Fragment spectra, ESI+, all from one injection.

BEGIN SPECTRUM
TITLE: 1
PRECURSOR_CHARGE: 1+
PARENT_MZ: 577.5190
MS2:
* 577.5207 -> I=100 = precursor
* 95.0855 -> I=66 = C7H11+
* 109.1013 -> I=47 = C8H13+
* 97.1011 -> I=28 = C7H13+
* 135.1172 -> I=27 = C10H15+
* 121.1014 -> I=25 = C9H13+
* 265.2533 -> I=23 = C18H33O+
* 123.1171 -> I=22 = C9H15+
* 239.2375 -> I=16 = C16H31O+
* 111.1169 -> I=13 = C8H15+
* 247.2427 -> I=13 = C18H31+
* 149.1328 -> I=13 = C11H17+
* 137.1329 -> I=10 = C10H17+
* 93.0698 -> I=7 = C7H9+
* 107.0856 -> I=7 = C8H11+
* 151.1484 -> I=7 = C11H19+
* 165.1640 -> I=6 = C12H21+
* 163.1484 -> I=6 = C12H19+
* 221.2269 -> I=4 = C16H29+
* 139.1122 -> I=4 = C9H15O+
* 153.1276 -> I=3 = C10H17O+
* 125.1327 -> I=3 = C9H17+
END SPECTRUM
The ion is C37H69O4+. (p = 1.00). Eluted at 28.0 min.

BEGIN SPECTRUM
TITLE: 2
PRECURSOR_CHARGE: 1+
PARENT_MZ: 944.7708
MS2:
* 599.5048 -> I=100 = C39H67O4+
* 337.2744 -> I=68 = C21H37O3+
* 647.5051 -> I=54 = C43H67O4+
* 95.0855 -> I=53 = C7H11+
* 623.5044 -> I=47 = C41H67O4+
* 133.1015 -> I=44 = C10H13+
* 119.0857 -> I=44 = C9H11+
* 91.0541 -> I=43 = C7H7+
* 203.1799 -> I=42 = C15H23+
* 109.1013 -> I=35 = C8H13+
* 105.0699 -> I=35 = C8H9+
* 121.1013 -> I=35 = C9H13+
* 131.0859 -> I=32 = C10H11+
* 93.0698 -> I=30 = C7H9+
* 263.2376 -> I=29 = C18H31O+
* 147.1172 -> I=28 = C11H15+
* 161.1329 -> I=27 = C12H17+
* 107.0856 -> I=25 = C8H11+
* 135.1172 -> I=25 = C10H15+
* 123.1170 -> I=23 = C9H15+
* 269.2273 -> I=21 = C20H29+
* 175.1485 -> I=21 = C13H19+
END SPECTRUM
[M+NH4]+ of TG 58:10, C61H98O6 (rule-based lipid annotation). Sum composition; the individual chains are not resolved. Eluted at 26.3 min.

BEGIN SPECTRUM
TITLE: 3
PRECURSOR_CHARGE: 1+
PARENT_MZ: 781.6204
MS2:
* 598.5541 -> I=100 = C38H73NNaO2+
* 722.5466 -> I=34 = C40H78NNaO6P+ loss of C3H9N
* 146.9820 -> I=13 = C2H5NaO4P+
* 558.5616 -> I=3
* 576.5729 -> I=2
* 781.6222 -> I=2 = precursor
* 599.5633 -> I=2
END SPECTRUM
C43H87N2NaO6P+; most likely C43H87N2O6P as [M+Na]+. No structure assigned. (p = 0.95). Eluted at 21.9 min.

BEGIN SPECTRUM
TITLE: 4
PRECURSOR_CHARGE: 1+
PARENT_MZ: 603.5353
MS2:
* 603.5363 -> I=100 = precursor
* 95.0855 -> I=61 = C7H11+
* 109.1013 -> I=41 = C8H13+
* 123.1171 -> I=29 = C9H15+
* 263.2376 -> I=18 = C18H31O+
* 97.1011 -> I=18 = C7H13+
* 137.1328 -> I=15 = C10H17+
* 121.1014 -> I=12 = C9H13+
* 133.1015 -> I=10 = C10H13+
* 135.1172 -> I=10 = C10H15+
* 93.0698 -> I=10 = C7H9+
* 161.1329 -> I=10 = C12H17+
* 107.0856 -> I=10 = C8H11+
* 111.1169 -> I=9 = C8H15+
* 175.1484 -> I=9 = C13H19+
* 267.2689 -> I=8 = C18H35O+
* 147.1172 -> I=8 = C11H15+
* 149.1328 -> I=7 = C11H17+
* 151.1485 -> I=6 = C11H19+
* 119.0856 -> I=6 = C9H11+
* 163.1487 -> I=5 = C12H19+
* 91.0541 -> I=5 = C7H7+
END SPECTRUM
C39H71O4+; most likely C39H72O5 as [M+H-H2O]+. No structure assigned. (p = 0.92). Eluted at 17.0 min.

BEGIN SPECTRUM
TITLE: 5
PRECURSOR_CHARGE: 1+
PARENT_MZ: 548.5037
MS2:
* 107.0491 -> I=100 = C7H7O+
* 149.0600 -> I=66 = C9H9O2+
* 163.1121 -> I=13 = C11H15O+
* 167.0706 -> I=7 = C9H11O3+
* 219.1741 -> I=5 = C15H23O+
* 205.1224 -> I=3
* 121.0650 -> I=3
END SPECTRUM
The ion is C35H66NO3+. (p = 0.99). Eluted at 23.2 min.

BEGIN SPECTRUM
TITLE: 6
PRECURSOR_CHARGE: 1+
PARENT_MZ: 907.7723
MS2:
* 907.7742 -> I=100 = precursor
* 625.5182 -> I=21
* 603.5364 -> I=19 = C39H71O4+
* 623.5019 -> I=6 = C39H68NaO4+
* 601.5210 -> I=5 = C39H69O4+
* 626.5215 -> I=5
* 605.5515 -> I=4 = C39H73O4+
* 627.5338 -> I=4
* 604.5390 -> I=4
* 265.2533 -> I=2 = C18H33O+
* 624.5066 -> I=2
* 95.0854 -> I=1 = C7H11+
* 602.5214 -> I=1
* 606.5545 -> I=1
* 109.1012 -> I=1 = C8H13+
* 135.1171 -> I=1 = C10H15+
* 628.5358 -> I=1
* 97.1011 -> I=1
* 121.1012 -> I=1
* 247.2426 -> I=1
* 123.1171 -> I=1
* 263.2374 -> I=1
END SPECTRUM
C57H104NaO6+; most likely C57H104O6 as [M+Na]+. No structure assigned. (p = 0.98). Eluted at 28.0 min.

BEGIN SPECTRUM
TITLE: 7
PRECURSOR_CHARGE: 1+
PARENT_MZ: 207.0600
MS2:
* 207.0576 -> I=100 = precursor
* 179.0626 -> I=31 = C11H12Cl+ loss of CO
* 125.0155 -> I=20 = C7H6Cl+ loss of C5H6O
* 189.0470 -> I=4 = C12H10Cl+ loss of H2O
* 165.0106 -> I=4 = C9H6ClO+ loss of C3H6
* 163.0313 -> I=4 = C10H8Cl+ loss of C2H4O
* 138.9949 -> I=3 = C7H4ClO+ loss of C5H8
* 141.0105 -> I=2 = C7H6ClO+ loss of C5H6
* 165.0470 -> I=1
* 151.0314 -> I=1
* 165.0913 -> I=1
* 189.0912 -> I=1
* 95.0491 -> I=1
END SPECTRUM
The ion is C12H12ClO+. Class: Benzene and substituted derivatives. (p = 0.92). Eluted at 3.8 min.

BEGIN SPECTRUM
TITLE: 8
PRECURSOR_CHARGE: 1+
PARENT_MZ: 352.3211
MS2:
* 335.2953 -> I=100 = C22H39O2+ loss of NH3
* 95.0855 -> I=27 = C7H11+
* 109.1014 -> I=22 = C8H13+
* 317.2846 -> I=20 = C22H37O+ loss of H2O + NH3
* 123.1171 -> I=20 = C9H15+
* 137.1329 -> I=11 = C10H17+
* 141.1278 -> I=10 = C9H17O+
* 352.3237 -> I=9 = precursor
* 161.1329 -> I=8 = C12H17+
* 307.3004 -> I=8 = C21H39O+ loss of CH3NO
* 195.1749 -> I=7 = C13H23O+
* 299.2739 -> I=7 = C22H35+ loss of 2 H2O + NH3
* 251.2012 -> I=6 = C16H27O2+
* 135.1172 -> I=5 = C10H15+
* 179.1436 -> I=5 = C12H19O+
* 151.1485 -> I=5 = C11H19+
* 97.1012 -> I=5 = C7H13+
* 121.1014 -> I=4 = C9H13+
* 171.1205 -> I=4
* 149.1329 -> I=4
* 289.2900 -> I=4
* 237.1856 -> I=3
END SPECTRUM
The ion is C22H42NO2+. (p = 0.99). Eluted at 7.7 min.

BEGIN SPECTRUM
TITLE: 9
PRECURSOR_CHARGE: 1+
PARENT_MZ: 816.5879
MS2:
* 757.5163 -> I=100 = C43H75NaO7P+ loss of C3H9N
* 633.5233 -> I=93
* 146.9822 -> I=60 = C2H5NaO4P+
* 611.5413 -> I=30 = C41H71O3+
* 758.5204 -> I=16
* 634.5279 -> I=15
* 97.1012 -> I=10 = C7H13+
* 816.5916 -> I=8 = precursor
* 111.1170 -> I=7 = C8H15+
* 612.5452 -> I=4
* 95.0856 -> I=3
END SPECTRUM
C46H84NNaO7P+; most likely C46H84NO7P as [M+Na]+. No structure assigned. (p = 0.94). Eluted at 19.9 min.

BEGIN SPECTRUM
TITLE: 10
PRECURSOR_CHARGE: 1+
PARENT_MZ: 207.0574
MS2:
* 207.0577 -> I=100 = precursor
* 179.0627 -> I=24 = C11H12Cl+ loss of CO
* 125.0156 -> I=18 = C7H6Cl+ loss of C5H6O
* 138.9949 -> I=6 = C7H4ClO+ loss of C5H8
* 189.0471 -> I=4 = C12H10Cl+ loss of H2O
* 163.0314 -> I=3 = C10H8Cl+ loss of C2H4O
* 165.0107 -> I=3 = C9H6ClO+ loss of C3H6
* 141.0106 -> I=2 = C7H6ClO+ loss of C5H6
* 95.0492 -> I=1 = C6H7O+
* 151.0315 -> I=1 = C9H8Cl+ loss of C3H4O
* 165.0470 -> I=1
* 119.0857 -> I=1
* 153.0702 -> I=1
* 172.0889 -> I=1
* 177.0471 -> I=1
END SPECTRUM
The ion is C12H12ClO+. (p = 0.99). Eluted at 3.4 min.
Ranked candidates: 2-(2-chlorophenyl)-2-hydroxycyclohexan-1-one, O=C1CCCCC1(O)c1ccccc1Cl as [M+H-H2O]+ 22% | 2-(4-chlorophenyl)cyclohex-2-en-1-one, O=C1CCCC=C1c1ccc(Cl)cc1 as [M+H]+ 4% | 2-[(2-chlorophenyl)methylidene]cyclopentan-1-one, O=C1CCCC1=Cc1ccccc1Cl as [M+H]+ 4% | something else 70%

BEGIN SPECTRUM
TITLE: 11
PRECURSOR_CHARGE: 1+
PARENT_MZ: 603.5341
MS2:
* 603.5361 -> I=100 = precursor
* 95.0854 -> I=56 = C7H11+
* 135.1171 -> I=43 = C10H15+
* 109.1013 -> I=42 = C8H13+
* 121.1013 -> I=41 = C9H13+
* 265.2531 -> I=35 = C18H33O+
* 97.1011 -> I=28 = C7H13+
* 149.1327 -> I=21 = C11H17+
* 123.1170 -> I=18 = C9H15+
* 247.2426 -> I=17 = C18H31+
* 111.1169 -> I=16 = C8H15+
* 93.0698 -> I=13 = C7H9+
* 107.0856 -> I=13 = C8H11+
* 163.1484 -> I=10 = C12H19+
* 137.1328 -> I=8 = C10H17+
* 151.1484 -> I=7 = C11H19+
* 165.1641 -> I=7 = C12H21+
* 153.1277 -> I=6 = C10H17O+
* 111.0806 -> I=5 = C7H11O+
* 139.1120 -> I=5 = C9H15O+
* 263.2377 -> I=4 = C18H31O+
* 177.1640 -> I=4 = C13H21+
END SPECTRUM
The ion is C39H71O4+. (p = 1.00) Co-elutes with scan 6, which gives this ion as a fragment: possibly formed in the source. Eluted at 28.1 min.

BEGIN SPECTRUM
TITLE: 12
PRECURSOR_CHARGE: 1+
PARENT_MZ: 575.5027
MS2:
* 575.5046 -> I=100 = precursor
* 95.0855 -> I=41 = C7H11+
* 109.1013 -> I=30 = C8H13+
* 263.2375 -> I=21 = C18H31O+
* 123.1171 -> I=19 = C9H15+
* 121.1014 -> I=12 = C9H13+
* 239.2374 -> I=12 = C16H31O+
* 137.1328 -> I=10 = C10H17+
* 97.1011 -> I=10 = C7H13+
* 135.1171 -> I=9 = C10H15+
* 245.2268 -> I=7 = C18H29+
* 149.1328 -> I=7 = C11H17+
* 107.0856 -> I=7 = C8H11+
* 93.0698 -> I=6 = C7H9+
* 163.1485 -> I=6 = C12H19+
* 161.1328 -> I=5 = C12H17+
* 133.1014 -> I=5 = C10H13+
* 175.1484 -> I=5 = C13H19+
* 151.1485 -> I=5 = C11H19+
* 147.1171 -> I=4 = C11H15+
* 111.1169 -> I=4 = C8H15+
* 119.0858 -> I=3 = C9H11+
END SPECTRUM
The ion is C37H67O4+. (p = 0.99). Eluted at 27.6 min.

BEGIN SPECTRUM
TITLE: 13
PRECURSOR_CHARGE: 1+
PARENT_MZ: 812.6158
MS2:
* 184.0760 -> I=100 = C12H10NO+
* 752.5899 -> I=14
* 753.5929 -> I=8
* 751.6262 -> I=3
END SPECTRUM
C46H87NO8P+; most likely C46H86NO8P as [M+H]+. No structure assigned. Class: Glycerophospholipids. (p = 0.90). Eluted at 20.8 min.

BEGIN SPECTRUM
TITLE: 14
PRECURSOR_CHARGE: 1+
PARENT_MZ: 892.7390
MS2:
* 597.4894 -> I=100 = C39H65O4+
* 595.4732 -> I=44 = C39H63O4+
* 261.2219 -> I=26 = C18H29O+
* 121.1014 -> I=26 = C9H13+
* 95.0855 -> I=22 = C7H11+
* 135.1172 -> I=20 = C10H15+
* 93.0699 -> I=17 = C7H9+
* 109.1013 -> I=16 = C8H13+
* 107.0856 -> I=16 = C8H11+
* 133.1015 -> I=13 = C10H13+
* 149.1328 -> I=12 = C11H17+
* 263.2377 -> I=11 = C18H31O+
* 161.1330 -> I=11 = C12H17+
* 147.1173 -> I=10 = C11H15+
* 119.0857 -> I=10 = C9H11+
* 123.1171 -> I=8 = C9H15+
* 91.0542 -> I=8 = C7H7+
* 105.0700 -> I=8 = C8H9+
* 159.1172 -> I=8 = C12H15+
* 163.1487 -> I=8 = C12H19+
* 173.1330 -> I=8 = C13H17+
* 175.1485 -> I=7 = C13H19+
END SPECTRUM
triacylglycerol; TG 54:8; C57H94O6; [M+NH4]+. Only the total of carbons and double bonds is known. Eluted at 25.8 min.

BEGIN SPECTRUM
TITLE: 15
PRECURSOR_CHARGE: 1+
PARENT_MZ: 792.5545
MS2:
* 651.5359 -> I=100 = C43H71O4+
* 504.3457 -> I=13 = C26H51NO6P+
* 341.3055 -> I=11 = C21H41O3+
* 95.0854 -> I=10 = C7H11+
* 131.0858 -> I=7 = C10H11+
* 91.0541 -> I=7 = C7H7+
* 119.0856 -> I=6 = C9H11+
* 109.1013 -> I=6 = C8H13+
* 354.2798 -> I=6 = C24H36NO+
* 184.0737 -> I=6 = C5H15NO4P+
* 105.0699 -> I=5 = C8H9+
* 145.1015 -> I=5 = C11H13+
* 93.0698 -> I=5 = C7H9+
* 117.0700 -> I=5 = C9H9+
* 267.2686 -> I=5 = C18H35O+
* 133.1014 -> I=4 = C10H13+
* 478.3290 -> I=4
* 123.1171 -> I=4
* 159.1172 -> I=4
* 385.2740 -> I=4
* 107.0856 -> I=4
* 97.1011 -> I=4
END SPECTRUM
The ion is C45H79NO8P+. (p = 1.00). Eluted at 20.4 min.

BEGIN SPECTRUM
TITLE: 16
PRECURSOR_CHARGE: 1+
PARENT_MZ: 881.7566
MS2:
* 881.7593 -> I=100 = precursor
* 577.5207 -> I=23 = C37H69O4+
* 599.5028 -> I=21
* 625.5184 -> I=14 = C39H70NaO4+
* 603.5366 -> I=13 = C39H71O4+
* 578.5245 -> I=5
* 600.5066 -> I=5
* 626.5217 -> I=4
* 265.2533 -> I=3 = C18H33O+
* 604.5396 -> I=3
* 95.0855 -> I=2 = C7H11+
* 109.1014 -> I=1 = C8H13+
* 135.1172 -> I=1 = C10H15+
* 239.2372 -> I=1 = C16H31O+
* 121.1014 -> I=1 = C9H13+
* 97.1012 -> I=1
* 247.2432 -> I=1
* 123.1171 -> I=1
* 575.5081 -> I=1
* 149.1328 -> I=1
* 597.4860 -> I=1
* 305.2464 -> I=1
END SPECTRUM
C55H102NaO6+; most likely C55H102O6 as [M+Na]+. No structure assigned. (p = 0.95). Eluted at 28.0 min.

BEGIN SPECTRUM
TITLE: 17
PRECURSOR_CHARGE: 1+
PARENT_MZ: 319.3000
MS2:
* 319.3002 -> I=100 = precursor
* 301.2899 -> I=10 = C22H37+ loss of H2O
* 95.0855 -> I=8 = C7H11+
* 109.1013 -> I=8 = C8H13+
* 123.1171 -> I=6 = C9H15+
* 137.1329 -> I=4 = C10H17+
* 135.1172 -> I=3 = C10H15+
* 151.1485 -> I=2 = C11H19+
* 121.1014 -> I=2 = C9H13+
* 149.1328 -> I=2 = C11H17+
* 165.1641 -> I=2 = C12H21+
* 249.2221 -> I=1
* 263.2377 -> I=1 = C18H31O+ loss of C4H8
* 97.1012 -> I=1 = C7H13+
* 235.2063 -> I=1 = C16H27O+ loss of C6H12
* 179.1799 -> I=1 = C13H23+
* 147.1171 -> I=1 = C11H15+
* 175.1483 -> I=1 = C13H19+
* 133.1014 -> I=1 = C10H13+
* 163.1484 -> I=1 = C12H19+
* 189.1643 -> I=1 = C14H21+
* 221.1904 -> I=1
END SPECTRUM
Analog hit: FA 18:2 | [M+H-H2O]+ | delta +56.0626 | +C4H8. That gives C22H39O+. Most simply C4H8 more (longer chain), position undetermined. The formula is firmer than the structure. Eluted at 11.8 min.

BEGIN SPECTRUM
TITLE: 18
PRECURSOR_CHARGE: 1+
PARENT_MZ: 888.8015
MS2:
* 589.5195 -> I=100 = C38H69O4+
* 591.5352 -> I=93 = C38H71O4+
* 601.5201 -> I=78 = C39H69O4+
* 95.0854 -> I=27 = C7H11+
* 265.2528 -> I=19 = C18H33O+
* 109.1012 -> I=18 = C8H13+
* 263.2373 -> I=14 = C18H31O+
* 135.1170 -> I=13 = C10H15+
* 123.1170 -> I=13 = C9H15+
* 615.5353 -> I=13 = C40H71O4+
* 121.1013 -> I=12 = C9H13+
* 603.5353 -> I=12 = C39H71O4+
* 97.1011 -> I=9 = C7H13+
* 575.5046 -> I=9 = C37H67O4+
* 149.1327 -> I=8 = C11H17+
* 253.2527 -> I=7 = C17H33O+
* 137.1327 -> I=7 = C10H17+
* 111.1169 -> I=6 = C8H15+
* 247.2420 -> I=6 = C18H31+
* 587.5052 -> I=5 = C38H67O4+
* 327.2899 -> I=5 = C20H39O3+
* 245.2263 -> I=5 = C18H29+
END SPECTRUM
triacylglycerol; TG 53:3; C56H102O6; [M+NH4]+. Eluted at 27.9 min.

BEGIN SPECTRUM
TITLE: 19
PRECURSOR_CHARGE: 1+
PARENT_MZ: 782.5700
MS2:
* 184.0739 -> I=100
* 146.9822 -> I=33 = C2H5NaO4P+
* 599.4936 -> I=20
* 577.5118 -> I=13
* 598.4904 -> I=7
* 723.4865 -> I=5
* 576.5089 -> I=4
* 125.0002 -> I=4
* 147.9855 -> I=3
* 597.4880 -> I=2
* 148.9864 -> I=2
END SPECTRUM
The ion is C42H82NNaO8P+. (p = 0.97). Eluted at 18.8 min.

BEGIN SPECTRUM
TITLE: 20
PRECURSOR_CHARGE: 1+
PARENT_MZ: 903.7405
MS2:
* 903.7423 -> I=100 = precursor
* 623.5018 -> I=21 = C39H68NaO4+
* 601.5204 -> I=16 = C39H69O4+
* 621.4861 -> I=15 = C39H66NaO4+
* 599.5049 -> I=10 = C39H67O4+
* 624.5059 -> I=5
* 602.5230 -> I=4
* 622.4897 -> I=4
* 600.5076 -> I=2
* 263.2374 -> I=2 = C18H31O+
* 95.0854 -> I=2 = C7H11+
* 265.2532 -> I=1 = C18H33O+
* 303.2299 -> I=1 = C18H32NaO2+
* 603.5351 -> I=1
* 625.5198 -> I=1
* 121.1013 -> I=1 = C9H13+
* 109.1012 -> I=1 = C8H13+
* 135.1173 -> I=1
* 123.1171 -> I=1
* 137.1328 -> I=1
END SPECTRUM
C57H100NaO6+; most likely C57H100O6 as [M+Na]+. No structure assigned. (p = 0.99). Eluted at 27.2 min.

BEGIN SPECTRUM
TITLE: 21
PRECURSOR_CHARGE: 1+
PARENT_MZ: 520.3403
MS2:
* 184.0736 -> I=100 = C5H15NO4P+
* 104.1070 -> I=44 = C5H14NO+
* 520.3405 -> I=23 = precursor
* 502.3301 -> I=11 = C26H49NO6P+ loss of H2O
* 258.1106 -> I=3
* 337.2744 -> I=3
END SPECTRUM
[M+H]+ of LPC 18:2, C26H50NO7P (rule-based lipid annotation). Eluted at 6.8 min.

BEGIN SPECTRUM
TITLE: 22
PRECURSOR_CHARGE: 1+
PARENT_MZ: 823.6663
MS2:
* 640.6014 -> I=100
* 764.5949 -> I=44 = C43H84NNaO6P+ loss of C3H9N
* 641.6047 -> I=26
* 146.9822 -> I=13 = C2H5NaO4P+
* 765.5972 -> I=12
* 823.6685 -> I=3 = precursor
* 618.6201 -> I=3
* 600.6098 -> I=3
END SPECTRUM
C46H93N2NaO6P+; most likely C46H93N2O6P as [M+Na]+. No structure assigned. Class: Sphingolipids. (p = 0.90). Eluted at 23.6 min.

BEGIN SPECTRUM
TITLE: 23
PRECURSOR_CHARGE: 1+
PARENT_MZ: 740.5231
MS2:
* 599.5049 -> I=100 = C39H67O4+
* 313.2743 -> I=90 = C19H37O3+
* 203.1800 -> I=15 = C15H23+
* 95.0855 -> I=11 = C7H11+
* 119.0857 -> I=9 = C9H11+
* 330.2798 -> I=9 = C22H36NO+
* 239.2375 -> I=8 = C16H31O+
* 109.1013 -> I=7 = C8H13+
* 133.1015 -> I=7 = C10H13+
* 367.2852 -> I=7 = C22H39O4+
* 91.0541 -> I=6 = C7H7+
* 105.0699 -> I=6 = C8H9+
* 121.1013 -> I=4 = C9H13+
* 123.1170 -> I=4 = C9H15+
* 361.2748 -> I=4
* 269.2270 -> I=4
* 147.1173 -> I=4
* 93.0698 -> I=4
* 184.0738 -> I=4
* 131.0859 -> I=4
* 107.0857 -> I=3
* 117.0700 -> I=3
END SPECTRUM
PE 36:4, C41H74NO8P, [M+H]+; phosphatidylethanolamine by its class-specific fragments. Sum composition; the individual chains are not resolved. Eluted at 18.9 min.

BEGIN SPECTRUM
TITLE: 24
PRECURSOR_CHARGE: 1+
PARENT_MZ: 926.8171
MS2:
* 605.5514 -> I=100 = C39H73O4+
* 203.1799 -> I=42 = C15H23+
* 341.3056 -> I=36 = C21H41O3+
* 339.2902 -> I=32 = C21H39O3+
* 627.5363 -> I=23 = C41H71O4+
* 625.5205 -> I=22 = C41H69O4+
* 133.1014 -> I=21 = C10H13+
* 91.0541 -> I=21 = C7H7+
* 95.0854 -> I=21 = C7H11+
* 119.0857 -> I=20 = C9H11+
* 269.2270 -> I=18 = C20H29+
* 105.0699 -> I=16 = C8H9+
* 121.1013 -> I=15 = C9H13+
* 265.2532 -> I=15 = C18H33O+
* 109.1013 -> I=15 = C8H13+
* 287.2375 -> I=14 = C20H31O+
* 131.0858 -> I=13 = C10H11+
* 117.0700 -> I=11 = C9H9+
* 135.1172 -> I=10 = C10H15+
* 171.1171 -> I=10 = C13H15+
* 147.1172 -> I=10 = C11H15+
* 93.0698 -> I=10 = C7H9+
END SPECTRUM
Level 3: TG 56:5 | C59H104O6 | [M+NH4]+. Sum composition; the individual chains are not resolved. Eluted at 27.9 min.

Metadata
MS platform: LTQ Velos ETD
Method: lipidomics LC-MS/MS positive mode
Run type: pooled QC
Project: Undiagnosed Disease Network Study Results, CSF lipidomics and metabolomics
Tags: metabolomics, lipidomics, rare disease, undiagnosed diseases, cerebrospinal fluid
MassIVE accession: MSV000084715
